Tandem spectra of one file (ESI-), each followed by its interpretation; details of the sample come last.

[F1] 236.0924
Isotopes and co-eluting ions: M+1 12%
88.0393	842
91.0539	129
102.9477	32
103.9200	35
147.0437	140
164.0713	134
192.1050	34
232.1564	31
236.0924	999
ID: [M-H]- of N-lactoyl-phenylalanine (C12H15NO4); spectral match. c1ccc(CC(NC(=O)C(C)O)C(=O)O)cc1. (Organic acids and derivatives / Carboxylic acids and derivatives). Retention time: 270 s. CE 40.

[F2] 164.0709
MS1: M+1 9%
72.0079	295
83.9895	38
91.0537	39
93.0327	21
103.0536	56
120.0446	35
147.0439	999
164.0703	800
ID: Peaks explained: 147.0439 C9H7O2-, 103.0536 C8H7-, 72.0079 C2H2NO2-. Composition C9H10NO2-; not identified further. Class: Carboxylic acids and derivatives. Retention time: 272 s. CE 40.

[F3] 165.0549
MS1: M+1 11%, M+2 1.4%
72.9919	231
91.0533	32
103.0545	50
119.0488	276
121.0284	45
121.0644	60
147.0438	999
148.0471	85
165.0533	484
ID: [M-H]-, C9H10O3, O=C(O)C(O)Cc1ccccc1, 3-phenyllactic acid [level 2] Could also be Tropic acid (O=C(O)C(CO)c1ccccc1). Class: Phenylpropanoids and polyketides > Phenylpropanoic acids. Retention time: 270 s. CE 40.

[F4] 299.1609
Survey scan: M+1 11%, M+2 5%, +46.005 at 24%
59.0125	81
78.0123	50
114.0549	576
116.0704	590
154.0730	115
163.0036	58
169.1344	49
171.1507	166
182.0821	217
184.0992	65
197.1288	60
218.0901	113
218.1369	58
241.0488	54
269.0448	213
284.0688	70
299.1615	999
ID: Peaks explained: 182.0821 C9H12NO3-, 116.0704 C5H10NO2-, 114.0549 C5H8NO2-. Composition C14H23N2O5-; not identified further. Retention time: 271 s. CE 40.

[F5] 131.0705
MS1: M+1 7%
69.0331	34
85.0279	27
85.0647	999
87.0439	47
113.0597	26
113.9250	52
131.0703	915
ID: Composition C6H11O3-; not identified further. Class: Fatty Acyls. Retention time: 272 s. CE 40.

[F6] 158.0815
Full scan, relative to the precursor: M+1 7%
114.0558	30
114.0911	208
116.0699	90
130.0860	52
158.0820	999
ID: Fragment formulas: 130.0860 C6H12NO2-, 116.0699 C5H10NO2-, 114.0911 C6H12NO-. Composition C7H12NO3-; not identified further. Class: Carboxylic acids and derivatives. Retention time: 273 s. CE 40.

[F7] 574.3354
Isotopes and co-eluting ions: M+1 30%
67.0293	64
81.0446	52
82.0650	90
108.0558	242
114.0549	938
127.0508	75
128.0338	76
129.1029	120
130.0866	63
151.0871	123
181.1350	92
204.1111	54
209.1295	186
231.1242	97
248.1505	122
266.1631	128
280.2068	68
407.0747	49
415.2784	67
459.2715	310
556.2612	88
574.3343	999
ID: Composition C28H44N7O6-; not identified further. Class: Polypeptides. Retention time: 273 s. CE 40.

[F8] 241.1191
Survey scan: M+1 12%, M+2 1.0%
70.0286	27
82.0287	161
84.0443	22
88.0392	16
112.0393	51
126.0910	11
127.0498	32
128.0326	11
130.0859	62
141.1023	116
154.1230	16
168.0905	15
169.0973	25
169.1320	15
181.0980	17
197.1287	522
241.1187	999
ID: Composition C11H17N2O4-; not identified further. Class: Carboxylic acids and derivatives. Possibly formed in the source. Retention time: 272 s. CE 40.

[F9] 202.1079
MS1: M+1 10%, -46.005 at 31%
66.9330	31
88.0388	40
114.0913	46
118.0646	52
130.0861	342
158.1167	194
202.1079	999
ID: Composition C9H16NO4-; not identified further. Class: Carboxylic acids and derivatives. Retention time: 271 s. CE 40.

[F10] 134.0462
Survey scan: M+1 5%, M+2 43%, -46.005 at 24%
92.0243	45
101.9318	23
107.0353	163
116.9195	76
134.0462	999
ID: Composition C5H4N5-; not identified further. Class: Imidazopyrimidines. Retention time: 272 s. CE 40.

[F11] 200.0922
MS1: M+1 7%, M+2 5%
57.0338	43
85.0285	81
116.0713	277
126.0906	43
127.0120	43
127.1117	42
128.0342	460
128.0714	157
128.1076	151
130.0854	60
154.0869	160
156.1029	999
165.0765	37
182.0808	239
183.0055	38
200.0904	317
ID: Composition C9H14NO4-; not identified further. Class: Carboxylic acids and derivatives. Retention time: 272 s. CE 40.

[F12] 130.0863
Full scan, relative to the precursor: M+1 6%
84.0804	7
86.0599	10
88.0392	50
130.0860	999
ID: Composition C6H12NO2-; not identified further. Class: Carboxylic acids and derivatives. Retention time: 270 s. CE 40.

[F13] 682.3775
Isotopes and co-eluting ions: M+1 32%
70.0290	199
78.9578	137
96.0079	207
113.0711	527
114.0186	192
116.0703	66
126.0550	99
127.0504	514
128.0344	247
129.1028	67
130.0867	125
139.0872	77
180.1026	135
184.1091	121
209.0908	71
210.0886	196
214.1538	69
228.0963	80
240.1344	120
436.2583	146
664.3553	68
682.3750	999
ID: Peaks explained: 128.0344 C5H6NO3-, 127.0504 C5H7N2O2-, 114.0186 C4H4NO3-, 113.0711 C5H9N2O-, 96.0079 C4H2NO2-, 70.0290 C3H4NO-. Likely formula C31H53N7O10 ([M-H]-, ion C31H52N7O10-). Retention time: 273 s. CE 40.

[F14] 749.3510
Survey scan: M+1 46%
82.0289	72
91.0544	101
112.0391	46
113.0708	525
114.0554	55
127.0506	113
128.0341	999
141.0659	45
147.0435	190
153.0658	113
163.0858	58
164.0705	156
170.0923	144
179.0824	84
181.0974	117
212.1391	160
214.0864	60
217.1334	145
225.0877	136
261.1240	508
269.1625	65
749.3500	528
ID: Assigned ions: 147.0435 C9H7O2-, 128.0341 C5H6NO3-, 113.0708 C5H9N2O-. Likely formula C38H50N6O10 ([M-H]-, ion C38H49N6O10-). Class: Carboxylic acids and derivatives. Retention time: 272 s. CE 40.
Possible structures for C38H50N6O10 [M-H]- (probability): CC(C)C(NC(=O)C1CCCN1C(=O)C(N)Cc1ccc(O)cc1)C(=O)NC(CCC(=O)O)C(=O)N1CCCC1C(=O)NC(Cc1ccccc1)C(=O)O 0.44; CC(C)C(NC(=O)C(N)Cc1ccc(O)cc1)C(=O)N1CCCC1C(=O)NC(CCC(=O)O)C(=O)N1CCCC1C(=O)NC(Cc1ccccc1)C(=O)O 0.13; none of these 0.43

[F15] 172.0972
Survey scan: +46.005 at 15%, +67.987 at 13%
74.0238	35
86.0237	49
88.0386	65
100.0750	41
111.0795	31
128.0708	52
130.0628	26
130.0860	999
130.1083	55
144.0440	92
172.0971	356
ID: Likely formula C8H15NO3 ([M-H]-, ion C8H14NO3-). Class: Carboxylic acids and derivatives. Retention time: 271 s. CE 40.
Possible structures for C8H15NO3 [M-H]- (probability): N-acetyl-l-leucine, CC(=O)NC(CC(C)C)C(=O)O 0.17; N-Acetyl-allo-isoleucine, CCC(C)C(NC(C)=O)C(=O)O 0.07; N-acetyl-d-norleucine, CCCCC(NC(C)=O)C(=O)O 0.04; none of these 0.72

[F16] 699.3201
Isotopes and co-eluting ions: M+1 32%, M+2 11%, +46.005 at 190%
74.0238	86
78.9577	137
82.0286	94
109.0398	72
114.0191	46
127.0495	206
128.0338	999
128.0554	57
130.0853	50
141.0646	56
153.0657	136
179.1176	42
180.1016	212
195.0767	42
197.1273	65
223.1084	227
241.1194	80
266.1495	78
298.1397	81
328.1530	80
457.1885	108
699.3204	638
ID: No confident match or formula. Retention time: 272 s. CE 40.

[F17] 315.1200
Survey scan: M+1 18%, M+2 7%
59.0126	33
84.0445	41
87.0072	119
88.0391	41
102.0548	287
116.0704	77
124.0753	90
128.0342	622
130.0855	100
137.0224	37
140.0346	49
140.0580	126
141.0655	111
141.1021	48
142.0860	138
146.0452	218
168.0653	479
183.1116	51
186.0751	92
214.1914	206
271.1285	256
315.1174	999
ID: Composition C13H19N2O7-; not identified further. Class: Carboxylic acids and derivatives. Retention time: 273 s. CE 40.

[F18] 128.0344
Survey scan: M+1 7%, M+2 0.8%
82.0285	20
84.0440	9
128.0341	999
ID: Main product ions: 84.0440 C4H6NO-, 82.0285 C4H4NO-. Composition C5H6NO3-; not identified further. Class: Carboxylic acids and derivatives. Possibly formed in the source. Retention time: 273 s. CE 40.

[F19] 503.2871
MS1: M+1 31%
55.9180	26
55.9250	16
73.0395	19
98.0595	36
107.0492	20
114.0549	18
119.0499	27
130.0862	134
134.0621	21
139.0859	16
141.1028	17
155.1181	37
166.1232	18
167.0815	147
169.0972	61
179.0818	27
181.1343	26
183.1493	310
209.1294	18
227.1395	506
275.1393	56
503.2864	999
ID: Likely formula C26H40N4O6 ([M-H]-, ion C26H39N4O6-). Retention time: 272 s. CE 40.

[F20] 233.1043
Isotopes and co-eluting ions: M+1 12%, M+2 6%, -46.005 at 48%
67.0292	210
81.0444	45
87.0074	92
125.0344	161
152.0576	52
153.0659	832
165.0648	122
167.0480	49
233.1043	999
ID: Neutral formula C11H14N4O2 ([M-H]-); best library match Cyclo(his-pro), SMILES O=C1NC(Cc2cnc[nH]2)C(=O)N2CCCC12. (Organic acids and derivatives > Carboxylic acids and derivatives). Retention time: 273 s. CE 40.

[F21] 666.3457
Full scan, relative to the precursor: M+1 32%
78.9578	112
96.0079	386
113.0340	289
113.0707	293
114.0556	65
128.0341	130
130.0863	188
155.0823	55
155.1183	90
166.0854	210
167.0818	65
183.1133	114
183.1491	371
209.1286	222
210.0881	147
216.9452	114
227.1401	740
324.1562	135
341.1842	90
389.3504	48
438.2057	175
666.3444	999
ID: Likely formula C30H49N7O10 ([M-H]-, ion C30H48N7O10-). Retention time: 271 s. CE 40.

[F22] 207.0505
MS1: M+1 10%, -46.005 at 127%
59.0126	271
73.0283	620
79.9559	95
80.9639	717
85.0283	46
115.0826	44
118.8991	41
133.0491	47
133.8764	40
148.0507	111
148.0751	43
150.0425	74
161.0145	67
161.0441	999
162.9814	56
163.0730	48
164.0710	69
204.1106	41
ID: Fragments: 161.0441 C6H9O5-, 73.0283 C3H5O2-, 59.0126 C2H3O2-. Composition C7H11O7-; not identified further. Retention time: 271 s. CE 40.

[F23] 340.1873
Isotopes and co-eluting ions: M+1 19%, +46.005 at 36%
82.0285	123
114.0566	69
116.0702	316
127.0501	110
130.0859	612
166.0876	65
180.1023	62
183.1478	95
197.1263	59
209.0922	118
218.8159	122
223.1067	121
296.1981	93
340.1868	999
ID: Assigned ions: 223.1067 C11H15N2O3-, 209.0922 C10H13N2O3-, 130.0859 C6H12NO2-, 127.0501 C5H7N2O2-, 116.0702 C5H10NO2-, 82.0285 C4H4NO-. Likely formula C16H27N3O5 ([M-H]-, ion C16H26N3O5-). Retention time: 271 s. CE 40.

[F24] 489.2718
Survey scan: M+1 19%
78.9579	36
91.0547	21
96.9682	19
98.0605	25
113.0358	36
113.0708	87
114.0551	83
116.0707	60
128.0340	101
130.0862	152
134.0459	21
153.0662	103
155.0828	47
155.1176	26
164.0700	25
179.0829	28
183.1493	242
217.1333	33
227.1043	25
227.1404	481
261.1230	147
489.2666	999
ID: Main product ions: 261.1230 C14H17N2O3-, 183.1493 C10H19N2O-, 153.0662 C7H9N2O2-, 130.0862 C6H12NO2-. Composition C25H37N4O6-; not identified further. Class: Carboxylic acids and derivatives. Retention time: 273 s. CE 40.

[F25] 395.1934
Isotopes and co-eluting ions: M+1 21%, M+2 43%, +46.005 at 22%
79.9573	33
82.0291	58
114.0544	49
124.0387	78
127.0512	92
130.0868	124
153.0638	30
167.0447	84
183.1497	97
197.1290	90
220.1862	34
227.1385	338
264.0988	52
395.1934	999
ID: Fragments: 227.1385 C11H19N2O3-, 183.1497 C10H19N2O-, 130.0868 C6H12NO2-, 127.0512 C5H7N2O2-. Composition C18H27N4O6-; not identified further. Class: Polypeptides. Retention time: 271 s. CE 40.
